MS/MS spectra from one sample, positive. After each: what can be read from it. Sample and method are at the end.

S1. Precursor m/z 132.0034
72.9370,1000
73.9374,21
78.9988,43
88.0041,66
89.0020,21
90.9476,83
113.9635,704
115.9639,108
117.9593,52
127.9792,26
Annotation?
Unknown. Eluted at 0.8 min.

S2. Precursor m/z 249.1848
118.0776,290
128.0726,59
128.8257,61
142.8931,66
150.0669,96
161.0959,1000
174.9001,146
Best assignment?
C16H25O2+; most likely C16H24O2 as [M+H]+. No structure assigned. Eluted at 1.1 min.
Peak assignments: 161.0959 C11H13O+ (C5H12O lost); 118.0776 C9H10+•

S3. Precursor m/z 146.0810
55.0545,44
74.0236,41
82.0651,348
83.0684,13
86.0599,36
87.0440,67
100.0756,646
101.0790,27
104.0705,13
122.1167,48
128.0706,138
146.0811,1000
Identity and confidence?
Composition C6H12NO3+; not identified further. Eluted at 1.3 min.
Peak assignments: 146.0811 precursor; 128.0706 C6H10NO2+ (H2O lost); 100.0756 C5H10NO+ (CH2O2 lost); 87.0440 C4H7O2+ (C2H5NO lost); 86.0599 C4H8NO+ (C2H4O2 lost); 82.0651 C5H8N+ (CH2O2 + H2O lost); 74.0236 C2H4NO2+ (C4H8O lost); 55.0545 C4H7+ (C2H5NO3 lost)

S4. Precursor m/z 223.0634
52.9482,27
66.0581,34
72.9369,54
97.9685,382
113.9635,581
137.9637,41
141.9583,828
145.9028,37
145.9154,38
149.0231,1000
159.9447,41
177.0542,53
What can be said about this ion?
No confident match or formula. Eluted at 1.1 min.

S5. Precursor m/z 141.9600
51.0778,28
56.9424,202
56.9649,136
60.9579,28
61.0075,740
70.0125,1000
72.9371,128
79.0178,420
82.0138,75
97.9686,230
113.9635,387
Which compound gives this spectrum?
Unassigned. Eluted at 1.0 min.

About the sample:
The study covers: Bacteria, Fungi
MS platform: Q Exactive Plus
Sample metadata: material: wood shavings extract; extract: 50% methanol soak; method: reverse phase LC-MS/MS, Q Exactive Plus
Study: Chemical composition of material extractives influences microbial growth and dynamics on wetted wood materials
